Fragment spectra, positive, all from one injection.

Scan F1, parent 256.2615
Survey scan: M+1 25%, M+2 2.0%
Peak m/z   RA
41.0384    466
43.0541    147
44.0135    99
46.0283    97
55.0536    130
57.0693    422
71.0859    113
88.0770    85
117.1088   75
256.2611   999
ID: C16H34NO+; most likely C16H33NO as [M+H]+. No structure assigned. Retention 17.7 min. CE 20.
Peak assignments: 41.0384: C3H5+ | 43.0541: C3H7+ | 44.0135: CH2NO+ | 46.0283: CH4NO+ | 55.0536: C4H7+ | 57.0693: C4H9+ | 71.0859: C5H11+ | 256.2611: precursor

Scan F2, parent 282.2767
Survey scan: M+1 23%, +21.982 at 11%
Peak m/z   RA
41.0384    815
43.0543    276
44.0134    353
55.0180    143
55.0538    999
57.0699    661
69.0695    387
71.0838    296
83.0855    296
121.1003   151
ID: C18H36NO+; most likely C18H35NO as [M+H]+. No structure assigned. Retention 18.0 min. CE 20.
Peak assignments: 41.0384: C3H5+ | 43.0543: C3H7+ | 44.0134: CH2NO+ | 55.0180: C3H3O+ | 55.0538: C4H7+ | 57.0699: C4H9+ | 69.0695: C5H9+ | 83.0855: C6H11+ | 121.1003: C9H13+

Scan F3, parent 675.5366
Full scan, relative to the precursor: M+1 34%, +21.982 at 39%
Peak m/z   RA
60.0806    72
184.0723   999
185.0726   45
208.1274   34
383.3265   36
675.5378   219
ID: Level 3: SM 32:1;O2 | C37H75N2O6P | [M+H]+. Sum composition; the individual chains are not resolved. Retention 17.9 min. CE 20.
Peak assignments: 60.0806: C3H10N+ | 184.0723: C5H15NO4P+ | 675.5378: precursor

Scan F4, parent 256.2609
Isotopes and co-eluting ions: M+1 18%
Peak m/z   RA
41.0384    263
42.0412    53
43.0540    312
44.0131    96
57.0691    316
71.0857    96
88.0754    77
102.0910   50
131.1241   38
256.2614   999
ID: C16H34NO+; most likely C16H33NO as [M+H]+. No structure assigned. Retention 17.8 min. CE 20.
Peak assignments: 41.0384: C3H5+ | 43.0540: C3H7+ | 44.0131: CH2NO+ | 57.0691: C4H9+ | 71.0857: C5H11+ | 88.0754: C4H10NO+ | 102.0910: C5H12NO+ | 256.2614: precursor

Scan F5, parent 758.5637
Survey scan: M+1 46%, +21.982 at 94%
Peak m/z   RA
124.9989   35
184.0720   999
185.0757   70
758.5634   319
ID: [M+H]+ of PC 34:2, C42H80NO8P (rule-based lipid annotation). Retention 18.0 min. CE 20.
Peak assignments: 184.0720: C5H15NO4P+

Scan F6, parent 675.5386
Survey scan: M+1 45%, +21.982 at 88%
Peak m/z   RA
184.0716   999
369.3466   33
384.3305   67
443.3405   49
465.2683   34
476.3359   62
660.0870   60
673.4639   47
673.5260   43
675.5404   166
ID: [M+H]+ of SM 32:1;O2, C37H75N2O6P (rule-based lipid annotation). Retention 17.9 min. CE 20.
Peak assignments: 184.0716: C5H15NO4P+ | 675.5404: precursor

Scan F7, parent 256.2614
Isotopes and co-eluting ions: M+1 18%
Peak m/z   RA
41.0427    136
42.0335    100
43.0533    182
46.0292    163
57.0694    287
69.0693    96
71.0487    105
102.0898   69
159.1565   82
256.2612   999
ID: Ion formula C16H34NO+; adduct and structure open. Retention 17.7 min. CE 20.
Peak assignments: 42.0335: C2H4N+ | 43.0533: C3H7+ | 46.0292: CH4NO+ | 57.0694: C4H9+ | 69.0693: C5H9+ | 71.0487: C4H7O+ | 102.0898: C5H12NO+ | 256.2612: precursor

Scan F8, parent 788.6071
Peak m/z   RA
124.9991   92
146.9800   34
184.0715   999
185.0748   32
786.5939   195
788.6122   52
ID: C44H87NO8P+; most likely C44H86NO8P as [M+H]+. No structure assigned. Likely class: Glycerophospholipids. Retention 17.8 min. CE 20.
Peak assignments: 124.9991: C2H6O4P+ | 184.0715: C5H15NO4P+ | 788.6122: precursor

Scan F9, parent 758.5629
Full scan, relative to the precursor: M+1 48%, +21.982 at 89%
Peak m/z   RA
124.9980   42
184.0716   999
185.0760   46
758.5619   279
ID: phosphatidylcholine; PC 34:2; C42H80NO8P; [M+H]+. Sum composition; the individual chains are not resolved. Retention 17.8 min. CE 20.
Peak assignments: 124.9980: C2H6O4P+ | 184.0716: C5H15NO4P+ | 758.5619: precursor

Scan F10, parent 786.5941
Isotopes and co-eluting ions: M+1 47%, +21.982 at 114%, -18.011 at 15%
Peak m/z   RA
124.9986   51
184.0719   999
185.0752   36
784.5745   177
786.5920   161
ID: phosphatidylcholine; PC 36:2; C44H84NO8P; [M+H]+. Retention 18.0 min. CE 20.
Peak assignments: 124.9986: C2H6O4P+ | 184.0719: C5H15NO4P+ | 786.5920: precursor

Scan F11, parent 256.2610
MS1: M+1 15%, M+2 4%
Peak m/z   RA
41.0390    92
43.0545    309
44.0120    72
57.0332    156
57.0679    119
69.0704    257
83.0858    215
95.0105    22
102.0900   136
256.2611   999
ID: C16H34NO+; most likely C16H33NO as [M+H]+. No structure assigned. Retention 18.0 min. CE 20.
Peak assignments: 41.0390: C3H5+ | 43.0545: C3H7+ | 44.0120: CH2NO+ | 57.0332: C3H5O+ | 69.0704: C5H9+ | 83.0858: C6H11+ | 102.0900: C5H12NO+ | 256.2611: precursor

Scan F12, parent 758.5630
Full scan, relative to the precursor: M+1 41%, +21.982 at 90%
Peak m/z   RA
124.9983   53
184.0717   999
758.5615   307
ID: phosphatidylcholine; PC 34:2; C42H80NO8P; [M+H]+. Sum composition; the individual chains are not resolved. Retention 17.8 min. CE 20.
Peak assignments: 124.9983: C2H6O4P+ | 184.0717: C5H15NO4P+ | 758.5615: precursor

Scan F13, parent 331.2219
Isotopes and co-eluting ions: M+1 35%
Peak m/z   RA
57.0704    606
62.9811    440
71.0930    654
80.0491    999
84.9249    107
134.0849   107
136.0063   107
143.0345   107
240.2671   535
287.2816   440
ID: Unassigned. Retention 17.9 min. CE 20.

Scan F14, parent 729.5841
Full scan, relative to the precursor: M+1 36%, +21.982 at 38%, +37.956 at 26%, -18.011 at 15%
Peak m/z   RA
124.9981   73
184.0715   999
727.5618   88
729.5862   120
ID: [M+H]+ of SM 36:2;O2, C41H81N2O6P. Retention 17.7 min. CE 20.
Peak assignments: 184.0715: C5H15NO4P+ | 729.5862: precursor

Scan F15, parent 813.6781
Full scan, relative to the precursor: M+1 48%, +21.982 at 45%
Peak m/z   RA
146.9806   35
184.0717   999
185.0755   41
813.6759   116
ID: [M+H]+ of SM 42:2;O2, C47H93N2O6P. Retention 17.7 min. CE 20.
Peak assignments: 184.0717: C5H15NO4P+ | 813.6759: precursor

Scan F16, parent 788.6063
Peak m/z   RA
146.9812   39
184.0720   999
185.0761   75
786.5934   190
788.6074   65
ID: C44H87NO8P+; most likely C44H86NO8P as [M+H]+. No structure assigned. Likely class: Glycerophospholipids. Retention 17.7 min. CE 20.
Peak assignments: 184.0720: C5H15NO4P+ | 788.6074: precursor

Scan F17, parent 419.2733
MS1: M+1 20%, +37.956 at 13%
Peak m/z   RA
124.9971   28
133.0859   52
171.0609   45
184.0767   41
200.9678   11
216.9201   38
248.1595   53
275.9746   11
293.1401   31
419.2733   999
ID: No annotation. Retention 17.7 min. CE 20.

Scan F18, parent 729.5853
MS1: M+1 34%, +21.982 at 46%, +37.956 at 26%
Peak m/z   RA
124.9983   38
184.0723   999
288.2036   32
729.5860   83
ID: Level 3: SM 36:2;O2 | C41H81N2O6P | [M+H]+. Sum composition; the individual chains are not resolved. Retention 17.7 min. CE 20.
Peak assignments: 184.0723: C5H15NO4P+ | 729.5860: precursor

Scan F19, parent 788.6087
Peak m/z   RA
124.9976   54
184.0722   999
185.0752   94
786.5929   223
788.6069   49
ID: C44H87NO8P+; most likely C44H86NO8P as [M+H]+. No structure assigned. Likely class: Glycerophospholipids. Retention 17.8 min. CE 20.
Peak assignments: 184.0722: C5H15NO4P+ | 788.6069: precursor

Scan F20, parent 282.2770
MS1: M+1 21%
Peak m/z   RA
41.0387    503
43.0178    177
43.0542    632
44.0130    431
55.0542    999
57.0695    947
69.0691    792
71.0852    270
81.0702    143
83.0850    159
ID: C18H36NO+; most likely C18H35NO as [M+H]+. No structure assigned. Retention 18.0 min. CE 20.
Peak assignments: 41.0387: C3H5+ | 43.0178: C2H3O+ | 43.0542: C3H7+ | 44.0130: CH2NO+ | 55.0542: C4H7+ | 57.0695: C4H9+ | 69.0691: C5H9+ | 71.0852: C5H11+ | 81.0702: C6H9+ | 83.0850: C6H11+

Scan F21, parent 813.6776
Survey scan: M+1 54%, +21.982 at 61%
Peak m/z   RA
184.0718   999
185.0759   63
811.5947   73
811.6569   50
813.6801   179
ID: SM 42:2;O2, C47H93N2O6P, [M+H]+; sphingomyelin by its class-specific fragments. Retention 17.7 min. CE 20.
Peak assignments: 184.0718: C5H15NO4P+ | 813.6801: precursor

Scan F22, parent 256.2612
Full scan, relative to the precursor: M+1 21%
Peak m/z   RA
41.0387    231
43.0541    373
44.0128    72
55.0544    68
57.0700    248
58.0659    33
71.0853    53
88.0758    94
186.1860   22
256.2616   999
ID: C16H34NO+; most likely C16H33NO as [M+H]+. No structure assigned. Retention 17.8 min. CE 20.
Peak assignments: 41.0387: C3H5+ | 43.0541: C3H7+ | 44.0128: CH2NO+ | 55.0544: C4H7+ | 57.0700: C4H9+ | 71.0853: C5H11+ | 88.0758: C4H10NO+ | 256.2616: precursor

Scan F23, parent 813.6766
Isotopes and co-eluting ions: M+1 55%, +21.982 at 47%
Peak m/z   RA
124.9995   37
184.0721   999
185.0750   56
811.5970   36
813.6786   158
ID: [M+H]+ of SM 42:2;O2, C47H93N2O6P. Retention 17.7 min. CE 20.
Peak assignments: 184.0721: C5H15NO4P+ | 813.6786: precursor

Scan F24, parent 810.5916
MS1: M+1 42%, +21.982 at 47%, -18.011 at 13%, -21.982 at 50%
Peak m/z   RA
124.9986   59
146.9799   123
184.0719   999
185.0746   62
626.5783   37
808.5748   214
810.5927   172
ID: C46H85NO8P+; most likely C46H84NO8P as [M+H]+. No structure assigned. Likely class: Glycerophospholipids. Retention 17.7 min. CE 20.
Peak assignments: 124.9986: C2H6O4P+ | 184.0719: C5H15NO4P+ | 810.5927: precursor

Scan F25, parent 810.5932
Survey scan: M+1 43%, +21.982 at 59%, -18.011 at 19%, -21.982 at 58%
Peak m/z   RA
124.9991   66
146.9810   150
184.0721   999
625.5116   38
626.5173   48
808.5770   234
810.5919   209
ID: C46H85NO8P+; most likely C46H84NO8P as [M+H]+. No structure assigned. Likely class: Glycerophospholipids. Retention 17.9 min. CE 20.
Peak assignments: 124.9991: C2H6O4P+ | 184.0721: C5H15NO4P+ | 810.5919: precursor

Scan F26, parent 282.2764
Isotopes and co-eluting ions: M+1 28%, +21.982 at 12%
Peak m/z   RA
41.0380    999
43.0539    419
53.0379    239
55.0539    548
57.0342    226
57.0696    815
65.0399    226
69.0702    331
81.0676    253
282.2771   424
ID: Ion formula C18H36NO+; adduct and structure open. Retention 17.9 min. CE 20.
Peak assignments: 41.0380: C3H5+ | 43.0539: C3H7+ | 53.0379: C4H5+ | 55.0539: C4H7+ | 57.0696: C4H9+ | 69.0702: C5H9+ | 282.2771: precursor

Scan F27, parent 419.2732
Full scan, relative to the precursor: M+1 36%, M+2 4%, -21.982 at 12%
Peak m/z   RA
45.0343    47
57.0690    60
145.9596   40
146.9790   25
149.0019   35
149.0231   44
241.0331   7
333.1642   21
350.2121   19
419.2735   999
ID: No annotation. Retention 17.9 min. CE 20.

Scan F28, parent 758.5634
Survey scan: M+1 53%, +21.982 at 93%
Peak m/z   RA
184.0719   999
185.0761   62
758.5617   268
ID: Lipid: PC 34:2 (C42H80NO8P, [M+H]+). Only the total of carbons and double bonds is known. Retention 17.8 min. CE 20.
Peak assignments: 184.0719: C5H15NO4P+ | 758.5617: precursor

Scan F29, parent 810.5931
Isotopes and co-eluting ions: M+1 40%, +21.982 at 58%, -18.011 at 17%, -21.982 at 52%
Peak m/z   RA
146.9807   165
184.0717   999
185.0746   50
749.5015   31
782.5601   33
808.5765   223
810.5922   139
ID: C46H85NO8P+; most likely C46H84NO8P as [M+H]+. No structure assigned. Likely class: Glycerophospholipids. Retention 17.9 min. CE 20.
Peak assignments: 184.0717: C5H15NO4P+ | 810.5922: precursor

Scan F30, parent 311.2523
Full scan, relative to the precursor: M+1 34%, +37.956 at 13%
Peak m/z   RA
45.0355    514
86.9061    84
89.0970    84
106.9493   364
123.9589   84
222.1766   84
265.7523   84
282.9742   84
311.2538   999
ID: Unassigned. Retention 17.9 min. CE 20.

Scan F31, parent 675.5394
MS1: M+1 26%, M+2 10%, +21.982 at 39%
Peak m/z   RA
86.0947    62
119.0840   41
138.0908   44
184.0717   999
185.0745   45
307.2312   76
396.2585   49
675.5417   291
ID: Lipid: SM 32:1;O2 (C37H75N2O6P, [M+H]+). Only the total of carbons and double bonds is known. Retention 17.8 min. CE 20.
Peak assignments: 119.0840: C9H11+ | 138.0908: C8H12NO+ | 184.0717: C5H15NO4P+ | 675.5417: precursor

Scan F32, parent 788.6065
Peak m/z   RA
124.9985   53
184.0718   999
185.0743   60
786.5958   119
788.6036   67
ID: C44H87NO8P+; most likely C44H86NO8P as [M+H]+. No structure assigned. Likely class: Glycerophospholipids. Retention 17.7 min. CE 20.
Peak assignments: 124.9985: C2H6O4P+ | 184.0718: C5H15NO4P+ | 788.6036: precursor

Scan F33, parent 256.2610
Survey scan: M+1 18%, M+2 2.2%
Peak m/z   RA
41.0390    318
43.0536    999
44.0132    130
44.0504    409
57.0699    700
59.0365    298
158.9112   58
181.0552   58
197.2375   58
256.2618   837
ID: C16H34NO+; most likely C16H33NO as [M+H]+. No structure assigned. Retention 18.0 min. CE 20.
Peak assignments: 41.0390: C3H5+ | 43.0536: C3H7+ | 44.0132: CH2NO+ | 57.0699: C4H9+ | 256.2618: precursor

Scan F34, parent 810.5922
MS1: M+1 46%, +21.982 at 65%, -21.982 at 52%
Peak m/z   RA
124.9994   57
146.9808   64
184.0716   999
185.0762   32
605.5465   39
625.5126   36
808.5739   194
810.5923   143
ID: C46H85NO8P+; most likely C46H84NO8P as [M+H]+. No structure assigned. Likely class: Glycerophospholipids. Retention 17.9 min. CE 20.
Peak assignments: 124.9994: C2H6O4P+ | 184.0716: C5H15NO4P+ | 810.5923: precursor

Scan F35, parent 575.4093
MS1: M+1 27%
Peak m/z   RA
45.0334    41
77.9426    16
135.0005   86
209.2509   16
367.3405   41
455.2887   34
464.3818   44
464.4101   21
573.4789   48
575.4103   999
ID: Not annotated. Retention 17.8 min. CE 20.

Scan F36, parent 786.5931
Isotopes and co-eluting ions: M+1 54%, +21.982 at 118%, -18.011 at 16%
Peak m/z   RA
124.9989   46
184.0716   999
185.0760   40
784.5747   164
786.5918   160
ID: Fragments are those of a phosphatidylcholine. Mass fits PC 36:2, C44H84NO8P, as [M+H]+. Retention 18.0 min. CE 20.
Peak assignments: 124.9989: C2H6O4P+ | 184.0716: C5H15NO4P+ | 786.5918: precursor

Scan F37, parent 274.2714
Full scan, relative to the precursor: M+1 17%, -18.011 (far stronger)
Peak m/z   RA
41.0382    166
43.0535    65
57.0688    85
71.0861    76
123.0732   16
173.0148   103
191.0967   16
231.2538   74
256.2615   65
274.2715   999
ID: Ion formula C16H36NO2+; adduct and structure open. Retention 17.9 min. CE 20.
Peak assignments: 41.0382: C3H5+ | 43.0535: C3H7+ | 57.0688: C4H9+ | 256.2615: C16H34NO+ (loss of H2O) | 274.2715: precursor

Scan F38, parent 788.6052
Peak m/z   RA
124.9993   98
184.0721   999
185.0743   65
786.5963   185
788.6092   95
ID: C44H87NO8P+; most likely C44H86NO8P as [M+H]+. No structure assigned. Likely class: Glycerophospholipids. Retention 17.8 min. CE 20.
Peak assignments: 124.9993: C2H6O4P+ | 184.0721: C5H15NO4P+ | 788.6092: precursor

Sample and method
Sample origin: Homo sapiens
Instrument: Bruker TIMS tof MS
Preparation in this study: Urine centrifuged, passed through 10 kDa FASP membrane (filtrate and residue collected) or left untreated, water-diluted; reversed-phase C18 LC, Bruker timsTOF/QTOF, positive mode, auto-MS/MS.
This injection: extract: FASP residue (concentrate); material: urine; chromatography: Reversed phase; Bruker Intensity Solo 1.8 C18-2 (2.1 × 100 mm 1.8 μm 90 Å)
Title: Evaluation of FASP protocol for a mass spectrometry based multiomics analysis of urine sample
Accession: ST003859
